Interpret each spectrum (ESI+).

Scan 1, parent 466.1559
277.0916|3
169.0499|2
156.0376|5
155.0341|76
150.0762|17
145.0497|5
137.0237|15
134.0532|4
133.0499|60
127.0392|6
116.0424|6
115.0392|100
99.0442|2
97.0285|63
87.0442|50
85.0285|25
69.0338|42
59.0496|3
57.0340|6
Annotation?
The ion is C18H28NO13+. Estimated probability 1.00. Eluted at 0.9 min.
Assigned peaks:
  m/z 155.0341 C7H7O4+
  m/z 150.0762 C5H12NO4+
  m/z 145.0497 C6H9O4+
  m/z 137.0237 C7H5O3+
  m/z 133.0499 C5H9O4+
  m/z 127.0392 C6H7O3+
  m/z 115.0392 C5H7O3+
  m/z 97.0285 C5H5O2+
  m/z 87.0442 C4H7O2+
  m/z 85.0285 C4H5O2+
  m/z 69.0338 C4H5O+
  m/z 57.0340 C3H5O+

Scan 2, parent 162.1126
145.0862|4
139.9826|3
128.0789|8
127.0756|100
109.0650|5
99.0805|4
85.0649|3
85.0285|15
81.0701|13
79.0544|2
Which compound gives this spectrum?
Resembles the [M+NH4]+ spectrum of gamma-Octanolactone (CCCCC1CCC(=O)O1, m/z 160.1332); the precursor differs by +O -CH2. So [M+NH4]+ of C7H12O3. The formula is firmer than the structure. Eluted at 0.6 min.
Assigned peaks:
  m/z 145.0862 C7H13O3+ (NH3 lost)
  m/z 127.0756 C7H11O2+ (H2O + NH3 lost)
  m/z 109.0650 C7H9O+ (2 H2O + NH3 lost)
  m/z 99.0805 C6H11O+ (CH5NO2 lost)
  m/z 85.0649 C5H9O+ (C2H7NO2 lost)
  m/z 85.0285 C4H5O2+ (C3H11NO lost)
  m/z 81.0701 C6H9+ (CH7NO3 lost)
  m/z 79.0544 C6H7+ (CH9NO3 lost)

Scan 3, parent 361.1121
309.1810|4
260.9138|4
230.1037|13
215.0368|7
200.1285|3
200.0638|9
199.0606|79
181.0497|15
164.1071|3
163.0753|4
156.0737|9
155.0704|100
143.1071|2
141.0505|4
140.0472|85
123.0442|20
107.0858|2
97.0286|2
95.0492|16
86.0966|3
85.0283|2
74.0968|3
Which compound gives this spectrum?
C15H21O10+; most likely C15H20O10 as [M+H]+. No structure assigned. Class: Tannins. Estimated probability 0.98. Eluted at 1.0 min.
Ranked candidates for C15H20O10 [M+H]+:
  Benzoic acid + 1O, 2MeO, O-Hex, COc1cc(C(=O)OC2OC(CO)C(O)C(O)C2O)cc(OC)c1O, p=0.29
  Glucosyringic acid, COc1cc(C(=O)O)cc(OC)c1OC1OC(CO)C(O)C(O)C1O, p=0.13
  other, p=0.58
Assigned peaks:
  m/z 199.0606 C9H11O5+ (C6H10O5 lost)
  m/z 181.0497 C9H9O4+ (C6H12O6 lost)
  m/z 155.0704 C8H11O3+
  m/z 140.0472 C7H8O3+•
  m/z 123.0442 C7H7O2+
  m/z 95.0492 C6H7O+

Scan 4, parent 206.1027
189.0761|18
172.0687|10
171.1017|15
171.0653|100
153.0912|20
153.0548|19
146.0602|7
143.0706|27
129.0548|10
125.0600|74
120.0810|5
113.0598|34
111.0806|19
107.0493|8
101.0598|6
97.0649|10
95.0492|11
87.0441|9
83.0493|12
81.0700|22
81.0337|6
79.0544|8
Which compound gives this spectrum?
C8H16NO5+; most likely C8H12O5 as [M+NH4]+. No structure assigned. Estimated probability 0.97. Eluted at 0.5 min.
Assigned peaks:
  m/z 189.0761 C8H13O5+ (NH3 lost)
  m/z 171.0653 C8H11O4+ (H2O + NH3 lost)
  m/z 153.0548 C8H9O3+ (2 H2O + NH3 lost)
  m/z 143.0706 C7H11O3+ (CH5NO2 lost)
  m/z 129.0548 C6H9O3+ (C2H7NO2 lost)
  m/z 125.0600 C7H9O2+ (CH7NO3 lost)
  m/z 113.0598 C6H9O2+ (C2H7NO3 lost)
  m/z 111.0806 C7H11O+ (CH5NO4 lost)
  m/z 107.0493 C7H7O+ (CH9NO4 lost)
  m/z 101.0598 C5H9O2+ (C3H7NO3 lost)
  m/z 97.0649 C6H9O+ (C2H7NO4 lost)
  m/z 95.0492 C6H7O+ (C2H9NO4 lost)
  m/z 87.0441 C4H7O2+ (C4H9NO3 lost)
  m/z 83.0493 C5H7O+ (C3H9NO4 lost)
  m/z 81.0700 C6H9+ (C2H7NO5 lost)
  m/z 81.0337 C5H5O+ (C3H11NO4 lost)
  m/z 79.0544 C6H7+ (C2H9NO5 lost)

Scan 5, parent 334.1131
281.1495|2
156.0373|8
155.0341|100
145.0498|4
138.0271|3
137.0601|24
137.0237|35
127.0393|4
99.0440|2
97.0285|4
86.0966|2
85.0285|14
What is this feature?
The ion is C13H20NO9+. Estimated probability 0.99. Eluted at 0.7 min.
Assigned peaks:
  m/z 155.0341 C7H7O4+ (C6H13NO5 lost)
  m/z 137.0601 C8H9O2+ (C5H11NO7 lost)
  m/z 137.0237 C7H5O3+ (C6H15NO6 lost)
  m/z 97.0285 C5H5O2+
  m/z 85.0285 C4H5O2+

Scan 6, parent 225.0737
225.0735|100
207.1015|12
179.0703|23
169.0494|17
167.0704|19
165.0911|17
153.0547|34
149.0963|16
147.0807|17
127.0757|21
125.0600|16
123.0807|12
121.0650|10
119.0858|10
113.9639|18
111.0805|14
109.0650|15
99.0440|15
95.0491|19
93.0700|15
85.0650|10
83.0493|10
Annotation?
The ion is C9H14NaO5+. Another ion of the same compound would help confirm this. Estimated probability 0.94. Eluted at 0.9 min.
Assigned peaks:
  m/z 225.0735 C9H14NaO5+ (precursor)
  m/z 169.0494 C8H9O4+ (CH5NaO lost)
  m/z 167.0704 C9H11O3+ (H3NaO2 lost)
  m/z 153.0547 C8H9O3+ (CH5NaO2 lost)
  m/z 127.0757 C7H11O2+ (C2H3NaO3 lost)
  m/z 125.0600 C7H9O2+ (C2H5NaO3 lost)
  m/z 121.0650 C8H9O+ (CH5NaO4 lost)
  m/z 111.0805 C7H11O+ (C2H3NaO4 lost)
  m/z 109.0650 C7H9O+ (C2H5NaO4 lost)
  m/z 99.0440 C5H7O2+ (C4H7NaO3 lost)
  m/z 95.0491 C6H7O+ (C3H7NaO4 lost)
  m/z 93.0700 C7H9+ (C2H5NaO5 lost)
  m/z 85.0650 C5H9O+ (C4H5NaO4 lost)
  m/z 83.0493 C5H7O+ (C4H7NaO4 lost)

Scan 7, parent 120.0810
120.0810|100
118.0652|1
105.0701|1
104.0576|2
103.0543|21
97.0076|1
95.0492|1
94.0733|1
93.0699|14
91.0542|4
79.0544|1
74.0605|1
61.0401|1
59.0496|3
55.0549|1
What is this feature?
The ion is C8H10N+. Estimated probability 1.00. Eluted at 0.5 min.
Assigned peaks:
  m/z 120.0810 C8H10N+ (precursor)
  m/z 103.0543 C8H7+ (NH3 lost)
  m/z 93.0699 C7H9+ (HCN lost)
  m/z 91.0542 C7H7+ (CH3N lost)
  m/z 79.0544 C6H7+ (C2H3N lost)

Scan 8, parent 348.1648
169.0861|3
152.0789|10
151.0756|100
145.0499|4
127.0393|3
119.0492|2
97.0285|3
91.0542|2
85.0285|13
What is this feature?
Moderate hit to Homovanillyl alcohol 4-O-glucoside, COc1cc(CCO)ccc1OC1OC(CO)C(O)C(O)C1O; C15H22O8 as [M+NH4]+. The formula is firmer than the structure. Class: Organic oxygen compounds > Organooxygen compounds. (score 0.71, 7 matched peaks). Eluted at 0.9 min.
Assigned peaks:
  m/z 169.0861 C9H13O3+ (C6H13NO5 lost)
  m/z 151.0756 C9H11O2+ (C6H15NO6 lost)
  m/z 145.0499 C6H9O4+
  m/z 119.0492 C8H7O+
  m/z 91.0542 C7H7+
  m/z 85.0285 C4H5O2+

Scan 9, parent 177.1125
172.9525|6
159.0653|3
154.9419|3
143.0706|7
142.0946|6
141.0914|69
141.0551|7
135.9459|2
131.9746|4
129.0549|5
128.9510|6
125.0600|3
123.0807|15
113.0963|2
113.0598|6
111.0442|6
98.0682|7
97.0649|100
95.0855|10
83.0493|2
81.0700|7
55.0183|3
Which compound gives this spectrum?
C8H17O4+; most likely C8H16O4 as [M+H]+. No structure assigned. Estimated probability 0.94. Eluted at 0.8 min.
Ranked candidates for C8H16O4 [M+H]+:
  CC(O)C1(O)CCC(O)OC1C (in silico), p=0.18
  2,3-Dihydropyrenophorolic acid, CC(O)CCC(O)CCC(=O)O, p=0.04
  other, p=0.78
Assigned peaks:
  m/z 143.0706 C7H11O3+ (CH6O lost)
  m/z 141.0914 C8H13O2+ (2 H2O lost)
  m/z 129.0549 C6H9O3+ (C2H8O lost)
  m/z 113.0598 C6H9O2+ (C2H8O2 lost)
  m/z 111.0442 C6H7O2+ (C2H10O2 lost)
  m/z 97.0649 C6H9O+ (C2H8O3 lost)
  m/z 95.0855 C7H11+ (CH6O4 lost)
  m/z 81.0700 C6H9+ (C2H8O4 lost)

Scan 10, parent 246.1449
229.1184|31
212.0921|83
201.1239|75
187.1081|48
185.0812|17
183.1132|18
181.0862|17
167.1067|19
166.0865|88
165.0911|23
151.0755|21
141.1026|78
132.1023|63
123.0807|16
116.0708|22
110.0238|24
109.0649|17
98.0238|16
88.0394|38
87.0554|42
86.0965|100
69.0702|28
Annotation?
C10H20N3O4+; most likely C10H19N3O4 as [M+H]+. No structure assigned. Class: Carboxylic acids and derivatives. Estimated probability 0.99. Eluted at 0.6 min.
Assigned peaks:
  m/z 229.1184 C10H17N2O4+ (NH3 lost)
  m/z 201.1239 C9H17N2O3+ (CH3NO lost)
  m/z 187.1081 C8H15N2O3+ (C2H5NO lost)
  m/z 185.0812 C9H13O4+ (CH7N3 lost)
  m/z 183.1132 C9H15N2O2+ (CH5NO2 lost)
  m/z 166.0865 C9H12NO2+ (CH8N2O2 lost)
  m/z 151.0755 C9H11O2+ (CH9N3O2 lost)
  m/z 141.1026 C7H13N2O+ (C3H7NO3 lost)
  m/z 132.1023 C6H14NO2+ (C4H6N2O2 lost)
  m/z 116.0708 C5H10NO2+ (C5H10N2O2 lost)
  m/z 110.0238 C5H4NO2+ (C5H16N2O2 lost)
  m/z 109.0649 C7H9O+ (C3H11N3O3 lost)
  m/z 98.0238 C4H4NO2+ (C6H16N2O2 lost)
  m/z 88.0394 C3H6NO2+ (C7H14N2O2 lost)
  m/z 87.0554 C3H7N2O+ (C7H13NO3 lost)
  m/z 86.0965 C5H12N+ (C5H8N2O4 lost)
  m/z 69.0702 C5H9+ (C5H11N3O4 lost)

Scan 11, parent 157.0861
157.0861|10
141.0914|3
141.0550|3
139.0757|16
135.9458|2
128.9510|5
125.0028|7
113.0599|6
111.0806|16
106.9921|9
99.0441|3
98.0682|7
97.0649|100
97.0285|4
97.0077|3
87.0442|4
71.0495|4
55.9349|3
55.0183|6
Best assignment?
The ion is C8H13O3+. Estimated probability 1.00. Eluted at 0.8 min.
Assigned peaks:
  m/z 157.0861 C8H13O3+ (precursor)
  m/z 139.0757 C8H11O2+ (H2O lost)
  m/z 113.0599 C6H9O2+ (C2H4O lost)
  m/z 111.0806 C7H11O+ (CH2O2 lost)
  m/z 97.0649 C6H9O+ (C2H4O2 lost)
  m/z 97.0285 C5H5O2+ (C3H8O lost)
  m/z 55.0183 C3H3O+ (C5H10O2 lost)

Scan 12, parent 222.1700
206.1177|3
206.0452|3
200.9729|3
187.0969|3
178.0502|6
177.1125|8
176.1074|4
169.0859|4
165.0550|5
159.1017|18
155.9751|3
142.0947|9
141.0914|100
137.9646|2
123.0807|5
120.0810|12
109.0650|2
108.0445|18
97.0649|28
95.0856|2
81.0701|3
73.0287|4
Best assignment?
C10H24NO4+; most likely C10H20O4 as [M+NH4]+. No structure assigned. Estimated probability 0.94. Eluted at 0.7 min.
Assigned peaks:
  m/z 177.1125 C8H17O4+ (C2H7N lost)
  m/z 159.1017 C8H15O3+ (C2H9NO lost)
  m/z 141.0914 C8H13O2+ (C2H11NO2 lost)
  m/z 97.0649 C6H9O+ (C4H15NO3 lost)

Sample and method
Species: Homo sapiens
MS platform: Q Exactive
Study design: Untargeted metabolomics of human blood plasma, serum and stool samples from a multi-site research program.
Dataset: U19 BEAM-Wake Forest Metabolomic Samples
